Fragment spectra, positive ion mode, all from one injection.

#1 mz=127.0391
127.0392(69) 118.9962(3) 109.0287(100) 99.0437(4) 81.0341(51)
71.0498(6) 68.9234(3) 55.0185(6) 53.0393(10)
The ion is C6H7O3+. Confidence 1.00. Retention 237 s.
Annotated peaks: 127.0392 precursor | 109.0287 C6H5O2+ (H2O lost) | 81.0341 C5H5O+ (CH2O2 lost) | 71.0498 C4H7O+ (C2O2 lost) | 55.0185 C3H3O+ (C3H4O2 lost) | 53.0393 C4H5+ (C2H2O3 lost)

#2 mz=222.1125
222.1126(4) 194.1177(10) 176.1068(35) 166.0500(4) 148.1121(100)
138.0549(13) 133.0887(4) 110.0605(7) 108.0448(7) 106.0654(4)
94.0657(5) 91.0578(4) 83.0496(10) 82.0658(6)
Likely formula C12H15NO3 ([M+H]+, ion C12H16NO3+). Confidence 0.93. Retention 237 s.
Annotated peaks: 222.1126 precursor | 194.1177 C11H16NO2+ (CO lost) | 176.1068 C11H14NO+ (CH2O2 lost) | 148.1121 C10H14N+ (C2H2O3 lost) | 138.0549 C7H8NO2+ (C5H8O lost) | 110.0605 C6H8NO+ | 108.0448 C6H6NO+ | 94.0657 C6H8N+ | 83.0496 C5H7O+ | 82.0658 C5H8N+
Ranked candidates for C12H15NO3 [M+H]+: CCC(C)C1C(=O)OCc2ccc(C=O)n21: 21% | CC(C)CC1C(=O)OCc2ccc(C=O)n21: 12% | Cc1ccc(C=O)n1C1C(=O)OC(C)C1C (in silico): 3% | other: 64%

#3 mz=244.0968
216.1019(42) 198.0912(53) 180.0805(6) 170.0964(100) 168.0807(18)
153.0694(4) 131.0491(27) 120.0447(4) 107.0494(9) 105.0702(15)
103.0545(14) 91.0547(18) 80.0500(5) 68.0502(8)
The ion is C14H14NO3+. Confidence 1.00. Retention 235 s.
Annotated peaks: 216.1019 C13H14NO2+ (CO lost) | 198.0912 C13H12NO+ (CH2O2 lost) | 180.0805 C13H10N+ (CH2O2 + H2O lost) | 170.0964 C12H12N+ (C2H2O3 lost) | 168.0807 C12H10N+ (C2H4O3 lost) | 153.0694 C12H9+ (C2H5NO3 lost) | 131.0491 C9H7O+ | 107.0494 C7H7O+ | 105.0702 C8H9+ | 103.0545 C8H7+ | 91.0547 C7H7+ | 80.0500 C5H6N+ | 68.0502 C4H6N+

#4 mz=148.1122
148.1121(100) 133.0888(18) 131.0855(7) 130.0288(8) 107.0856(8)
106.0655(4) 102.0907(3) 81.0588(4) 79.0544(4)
The ion is C10H14N+. Confidence 1.00. Retention 240 s.
Annotated peaks: 148.1121 precursor | 131.0855 C10H11+ (NH3 lost) | 107.0856 C8H11+ (C2H3N lost) | 106.0655 C7H8N+ (C3H6 lost) | 79.0544 C6H7+ (C4H7N lost)

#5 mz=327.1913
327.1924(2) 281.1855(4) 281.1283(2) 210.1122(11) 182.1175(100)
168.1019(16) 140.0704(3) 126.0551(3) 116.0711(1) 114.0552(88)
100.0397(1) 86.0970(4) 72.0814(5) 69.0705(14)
Likely formula C16H26N2O5 ([M+H]+, ion C16H27N2O5+). Confidence 0.95. Retention 228 s.
Annotated peaks: 327.1924 precursor | 210.1122 C11H16NO3+ | 182.1175 C10H16NO2+ | 168.1019 C9H14NO2+ | 114.0552 C5H8NO2+ | 86.0970 C5H12N+ | 72.0814 C4H10N+ | 69.0705 C5H9+

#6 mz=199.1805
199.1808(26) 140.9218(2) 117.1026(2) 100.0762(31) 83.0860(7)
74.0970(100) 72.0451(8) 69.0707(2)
Likely formula C11H22N2O ([M+H]+, ion C11H23N2O+). Confidence 0.96. Retention 240 s.
Annotated peaks: 199.1808 precursor | 100.0762 C5H10NO+ (C6H13N lost) | 83.0860 C6H11+ | 74.0970 C4H12N+ | 72.0451 C3H6NO+
Ranked candidates for C11H22N2O [M+H]+: 3-cyclohexyl-1,1-diethylurea, CCN(CC)C(=O)NC1CCCCC1: 20% | other: 80%

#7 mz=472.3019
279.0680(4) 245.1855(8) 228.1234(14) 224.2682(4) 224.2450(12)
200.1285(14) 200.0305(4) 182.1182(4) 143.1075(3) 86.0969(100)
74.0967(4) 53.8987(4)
Likely formula C23H41N3O7 ([M+H]+, ion C23H42N3O7+). Confidence 0.95. Retention 239 s.
Annotated peaks: 245.1855 C12H25N2O3+ | 228.1234 C11H18NO4+ | 200.1285 C10H18NO3+ | 182.1182 C10H16NO2+ | 86.0969 C5H12N+

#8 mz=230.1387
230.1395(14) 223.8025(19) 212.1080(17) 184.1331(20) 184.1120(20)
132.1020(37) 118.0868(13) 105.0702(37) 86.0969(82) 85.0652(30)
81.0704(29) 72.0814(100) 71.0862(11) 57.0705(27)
Likely formula C11H19NO4 ([M+H]+, ion C11H20NO4+). Confidence 0.95. Retention 237 s.
Annotated peaks: 230.1395 precursor | 184.1331 C10H18NO2+ (CH2O2 lost) | 132.1020 C6H14NO2+ (C5H6O2 lost) | 118.0868 C5H12NO2+ | 105.0702 C8H9+ | 86.0969 C5H12N+ | 85.0652 C5H9O+ | 81.0704 C6H9+ | 72.0814 C4H10N+ | 71.0862 C5H11+ | 57.0705 C4H9+

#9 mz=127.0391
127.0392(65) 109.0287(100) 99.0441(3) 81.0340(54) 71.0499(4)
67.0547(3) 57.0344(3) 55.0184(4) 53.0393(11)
The ion is C6H7O3+. Confidence 1.00. Retention 232 s.
Annotated peaks: 127.0392 precursor | 109.0287 C6H5O2+ (H2O lost) | 81.0340 C5H5O+ (CH2O2 lost) | 71.0499 C4H7O+ (C2O2 lost) | 55.0184 C3H3O+ (C3H4O2 lost) | 53.0393 C4H5+ (C2H2O3 lost)

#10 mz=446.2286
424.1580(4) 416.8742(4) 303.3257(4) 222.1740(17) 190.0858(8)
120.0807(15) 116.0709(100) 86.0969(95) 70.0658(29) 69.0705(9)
Likely formula C23H31N3O6 ([M+H]+, ion C23H32N3O6+). Class: Carboxylic acids and derivatives. Confidence 0.93. Retention 237 s.
Annotated peaks: 222.1740 C13H22N2O+• | 190.0858 C11H12NO2+ | 120.0807 C8H10N+ | 116.0709 C5H10NO2+ | 86.0969 C5H12N+ | 70.0658 C4H8N+ | 69.0705 C5H9+

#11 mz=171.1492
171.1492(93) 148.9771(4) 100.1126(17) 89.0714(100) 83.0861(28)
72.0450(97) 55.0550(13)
Likely formula C9H18N2O ([M+H]+, ion C9H19N2O+). Confidence 0.90. Retention 228 s.
Annotated peaks: 171.1492 precursor | 100.1126 C6H14N+ (C3H5NO lost) | 89.0714 C3H9N2O+ (C6H10 lost) | 83.0861 C6H11+ (C3H8N2O lost) | 72.0450 C3H6NO+ (C6H13N lost) | 55.0550 C4H7+
Ranked candidates for C9H18N2O [M+H]+: 3-Cyclohexyl-1,1-dimethylurea, CN(C)C(=O)NC1CCCCC1: 28% | other: 72%

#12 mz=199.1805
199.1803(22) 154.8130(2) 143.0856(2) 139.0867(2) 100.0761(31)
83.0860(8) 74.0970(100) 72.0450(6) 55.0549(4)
Likely formula C11H22N2O ([M+H]+, ion C11H23N2O+). Confidence 0.96. Retention 232 s.
Annotated peaks: 199.1803 precursor | 100.0761 C5H10NO+ (C6H13N lost) | 83.0860 C6H11+ | 74.0970 C4H12N+ | 72.0450 C3H6NO+ | 55.0549 C4H7+
Ranked candidates for C11H22N2O [M+H]+: 3-cyclohexyl-1,1-diethylurea, CCN(CC)C(=O)NC1CCCCC1: 20% | other: 80%

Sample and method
Organisms in the study include: Botrytis cinerea, Bacillus subtilis
Instrument: Q Exactive HF
Preparation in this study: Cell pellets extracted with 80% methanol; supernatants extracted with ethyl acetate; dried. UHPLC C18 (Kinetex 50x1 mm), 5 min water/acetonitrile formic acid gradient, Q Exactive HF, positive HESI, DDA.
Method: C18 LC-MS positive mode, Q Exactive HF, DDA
Project: Botrytis-Bacillus - Interaction
Accession: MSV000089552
